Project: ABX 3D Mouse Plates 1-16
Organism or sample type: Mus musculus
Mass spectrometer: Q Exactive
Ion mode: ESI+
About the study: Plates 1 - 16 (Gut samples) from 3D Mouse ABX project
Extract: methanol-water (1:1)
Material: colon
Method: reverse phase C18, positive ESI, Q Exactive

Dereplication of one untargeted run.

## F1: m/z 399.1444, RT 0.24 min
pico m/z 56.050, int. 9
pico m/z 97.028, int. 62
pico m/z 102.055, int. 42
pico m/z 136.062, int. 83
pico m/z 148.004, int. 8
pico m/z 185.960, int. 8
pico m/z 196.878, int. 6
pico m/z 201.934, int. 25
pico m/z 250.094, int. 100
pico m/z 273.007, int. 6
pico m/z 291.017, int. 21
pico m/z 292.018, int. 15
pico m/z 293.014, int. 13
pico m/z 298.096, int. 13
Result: Ion formula C15H23N6O5S+; adduct and structure open. Class: 5'-deoxyribonucleosides.
Peaks: 56.050: C3H6N+ | 97.028: C5H5O2+ | 102.055: C4H8NO2+ | 136.062: C5H6N5+ | 185.960: C4N3O4S+ | 250.094: C10H12N5O3+ | 298.096: C11H16N5O3S+

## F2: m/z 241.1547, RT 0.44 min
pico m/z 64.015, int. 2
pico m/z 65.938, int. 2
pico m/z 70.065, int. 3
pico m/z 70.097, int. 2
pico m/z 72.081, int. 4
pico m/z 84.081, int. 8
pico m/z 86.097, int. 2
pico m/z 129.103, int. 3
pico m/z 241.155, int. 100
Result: Ion formula C12H21N2O3+; adduct and structure open. Class: Carboxylic acids and derivatives.
Chance of each structure for C12H20N2O3 [M+H]+: 6-amino-2-(hex-5-ynoylamino)hexanoic acid, C#CCCCC(=O)NC(CCCCN)C(=O)O: 0.12 | O=C(NC1(C(=O)O)CCCC1)C1CCCCN1: 0.06 | not listed: 0.82
Peaks: 70.065: C4H8N+ | 72.081: C4H10N+ | 84.081: C5H10N+ | 86.097: C5H12N+ | 129.103: C6H13N2O+ | 241.155: precursor

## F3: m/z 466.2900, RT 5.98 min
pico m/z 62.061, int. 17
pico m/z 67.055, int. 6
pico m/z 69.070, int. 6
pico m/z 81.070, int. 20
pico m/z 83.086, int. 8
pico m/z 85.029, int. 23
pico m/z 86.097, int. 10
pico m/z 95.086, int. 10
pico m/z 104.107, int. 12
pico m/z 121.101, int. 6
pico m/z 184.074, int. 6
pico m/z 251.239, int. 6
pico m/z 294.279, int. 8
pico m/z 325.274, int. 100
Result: Ion formula C22H45NO7P+; adduct and structure open.
Peaks: 62.061: C2H8NO+ | 67.055: C5H7+ | 69.070: C5H9+ | 81.070: C6H9+ | 83.086: C6H11+ | 85.029: C4H5O2+ | 86.097: C5H12N+ | 95.086: C7H11+ | 104.107: C5H14NO+ | 121.101: C9H13+ | 184.074: C5H15NO4P+ | 294.279: C19H36NO+ | 325.274: C20H37O3+

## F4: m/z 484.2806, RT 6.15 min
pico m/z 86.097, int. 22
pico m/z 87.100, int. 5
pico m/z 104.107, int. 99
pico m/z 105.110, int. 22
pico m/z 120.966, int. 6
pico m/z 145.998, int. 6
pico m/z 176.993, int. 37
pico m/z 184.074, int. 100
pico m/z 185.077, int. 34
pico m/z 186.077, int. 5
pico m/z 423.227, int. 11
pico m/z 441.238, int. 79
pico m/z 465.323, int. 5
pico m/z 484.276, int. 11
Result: Ion formula C23H44NNaO6P+; adduct and structure open. Class: Glycerophospholipids.
Peaks: 86.097: C5H12N+ | 104.107: C5H14NO+ | 145.998: C2H6NNaO3P+ | 176.993: C3H7NaO5P+ | 423.227: C21H37NaO5P+ | 441.238: C21H39NaO6P+ | 484.276: precursor

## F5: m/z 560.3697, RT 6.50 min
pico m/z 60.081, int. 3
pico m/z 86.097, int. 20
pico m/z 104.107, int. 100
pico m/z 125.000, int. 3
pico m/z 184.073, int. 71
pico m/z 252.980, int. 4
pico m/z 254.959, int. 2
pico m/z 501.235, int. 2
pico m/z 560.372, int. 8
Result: Fragments are those of a lysophosphatidylcholine. Mass fits LPC 21:3, C29H54NO7P, as [M+H]+.
Peaks: 86.097: C5H12N+ | 104.107: C5H14NO+ | 184.073: C5H15NO4P+ | 560.372: precursor

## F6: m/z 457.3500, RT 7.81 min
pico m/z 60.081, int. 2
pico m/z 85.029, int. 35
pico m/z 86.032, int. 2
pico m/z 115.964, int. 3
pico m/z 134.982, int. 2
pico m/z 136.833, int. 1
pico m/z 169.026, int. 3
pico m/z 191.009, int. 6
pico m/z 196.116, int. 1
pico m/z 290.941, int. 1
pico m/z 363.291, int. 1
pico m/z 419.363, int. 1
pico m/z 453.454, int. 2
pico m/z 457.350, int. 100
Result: Ion C24H50NaO6+, likely [M+Na]+ of C24H50O6; structure open. This ion alone may not settle the call.
Peaks: 85.029: C4H5O2+ | 457.350: precursor

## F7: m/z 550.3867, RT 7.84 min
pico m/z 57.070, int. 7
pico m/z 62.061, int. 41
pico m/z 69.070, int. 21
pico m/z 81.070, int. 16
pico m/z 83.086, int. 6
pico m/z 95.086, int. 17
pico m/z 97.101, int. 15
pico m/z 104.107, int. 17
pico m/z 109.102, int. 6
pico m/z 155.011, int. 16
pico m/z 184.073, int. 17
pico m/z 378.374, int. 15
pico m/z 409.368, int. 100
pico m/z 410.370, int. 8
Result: Ion formula C28H57NO7P+; adduct and structure open. Class: Glycerophospholipids.
Peaks: 57.070: C4H9+ | 62.061: C2H8NO+ | 69.070: C5H9+ | 81.070: C6H9+ | 83.086: C6H11+ | 95.086: C7H11+ | 97.101: C7H13+ | 104.107: C5H14NO+ | 109.102: C8H13+ | 155.011: C3H8O5P+ | 184.073: C5H15NO4P+ | 378.374: C25H48NO+ | 409.368: C26H49O3+

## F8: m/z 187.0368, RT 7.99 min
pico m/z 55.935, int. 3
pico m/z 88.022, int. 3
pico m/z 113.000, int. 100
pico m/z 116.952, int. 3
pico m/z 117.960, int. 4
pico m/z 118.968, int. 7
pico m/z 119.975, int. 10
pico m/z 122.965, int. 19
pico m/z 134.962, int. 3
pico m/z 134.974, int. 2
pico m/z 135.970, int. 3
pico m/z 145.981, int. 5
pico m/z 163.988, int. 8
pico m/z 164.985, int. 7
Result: Ion formula C4H12O6P+; adduct and structure open. This ion alone may not settle the call.
Peaks: 113.000: CH6O4P+

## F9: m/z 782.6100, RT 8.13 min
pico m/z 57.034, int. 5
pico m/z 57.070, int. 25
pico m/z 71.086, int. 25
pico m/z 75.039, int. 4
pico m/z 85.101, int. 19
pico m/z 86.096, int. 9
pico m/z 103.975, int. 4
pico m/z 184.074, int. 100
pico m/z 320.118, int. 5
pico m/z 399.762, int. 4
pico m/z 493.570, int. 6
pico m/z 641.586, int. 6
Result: Level 4: C45H85NO7P+.
Peaks: 57.034: C3H5O+ | 57.070: C4H9+ | 71.086: C5H11+ | 85.101: C6H13+ | 86.096: C5H12N+ | 184.074: C5H15NO4P+ | 493.570: C35H73+ | 641.586: C43H77O3+

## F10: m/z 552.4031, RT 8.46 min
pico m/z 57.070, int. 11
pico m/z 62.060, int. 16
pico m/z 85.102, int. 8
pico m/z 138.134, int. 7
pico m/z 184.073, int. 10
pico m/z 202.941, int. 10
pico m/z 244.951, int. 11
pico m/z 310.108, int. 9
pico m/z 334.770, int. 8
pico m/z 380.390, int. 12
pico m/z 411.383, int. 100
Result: Ion formula C28H59NO7P+; adduct and structure open. Class: Glycerophospholipids.
Peaks: 57.070: C4H9+ | 62.060: C2H8NO+ | 85.102: C6H13+ | 184.073: C5H15NO4P+ | 380.390: C25H50NO+ | 411.383: C26H51O3+

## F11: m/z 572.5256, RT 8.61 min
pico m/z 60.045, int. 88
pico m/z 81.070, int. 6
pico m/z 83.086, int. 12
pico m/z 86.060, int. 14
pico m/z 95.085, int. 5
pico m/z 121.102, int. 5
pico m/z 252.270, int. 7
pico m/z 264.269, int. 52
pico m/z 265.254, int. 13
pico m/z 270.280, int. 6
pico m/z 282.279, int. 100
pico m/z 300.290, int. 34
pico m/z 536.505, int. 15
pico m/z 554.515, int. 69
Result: Ion formula C34H70NO5+; adduct and structure open. Class: Sphingolipids.
Peaks: 60.045: C2H6NO+ | 81.070: C6H9+ | 83.086: C6H11+ | 86.060: C4H8NO+ | 95.085: C7H11+ | 121.102: C9H13+ | 252.270: C17H34N+ | 264.269: C18H34N+ | 265.254: C18H33O+ | 270.280: C17H36NO+ | 282.279: C18H36NO+ | 300.290: C18H38NO2+ | 536.505: C34H66NO3+ | 554.515: C34H68NO4+

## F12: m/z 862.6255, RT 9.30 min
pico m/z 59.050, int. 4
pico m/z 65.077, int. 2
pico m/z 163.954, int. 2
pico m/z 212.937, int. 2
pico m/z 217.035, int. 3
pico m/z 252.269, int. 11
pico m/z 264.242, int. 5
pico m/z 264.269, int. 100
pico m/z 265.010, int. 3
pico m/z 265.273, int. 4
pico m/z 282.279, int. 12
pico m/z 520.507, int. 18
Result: C46H87NO13, [M+H]+: Hex2Cer 18:1;O2/16:0 or an isomer (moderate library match). Double-bond positions are not determined. Class: dihexosylceramide.
Peaks: 252.269: C17H34N+ | 264.269: C18H34N+ | 282.279: C18H36NO+ | 520.507: C34H66NO2+

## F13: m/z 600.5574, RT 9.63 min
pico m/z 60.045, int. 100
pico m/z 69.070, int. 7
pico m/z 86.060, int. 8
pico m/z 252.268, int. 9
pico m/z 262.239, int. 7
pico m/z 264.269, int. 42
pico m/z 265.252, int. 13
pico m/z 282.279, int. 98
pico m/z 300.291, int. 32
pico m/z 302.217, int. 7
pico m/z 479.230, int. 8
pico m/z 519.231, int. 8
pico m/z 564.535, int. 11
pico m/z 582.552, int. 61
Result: Ion C36H74NO5+, likely [M+H]+ of C36H73NO5; structure open. Class: Sphingolipids.
Peaks: 60.045: C2H6NO+ | 69.070: C5H9+ | 86.060: C4H8NO+ | 252.268: C17H34N+ | 262.239: C14H32NO3+ | 264.269: C18H34N+ | 265.252: C18H33O+ | 282.279: C18H36NO+ | 300.291: C18H38NO2+ | 564.535: C36H70NO3+

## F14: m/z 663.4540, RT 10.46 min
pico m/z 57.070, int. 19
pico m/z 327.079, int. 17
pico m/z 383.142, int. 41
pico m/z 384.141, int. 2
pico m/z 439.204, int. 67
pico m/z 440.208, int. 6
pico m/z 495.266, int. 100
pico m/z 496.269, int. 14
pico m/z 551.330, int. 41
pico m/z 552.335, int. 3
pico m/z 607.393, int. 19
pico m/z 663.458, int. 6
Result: Ion formula C42H64O4P+; adduct and structure open. Class: Organic phosphoric acids and derivatives.
Peaks: 57.070: C4H9+ | 383.142: C22H24O4P+ | 439.204: C26H32O4P+ | 495.266: C30H40O4P+ | 551.330: C34H48O4P+ | 607.393: C38H56O4P+ | 663.458: precursor
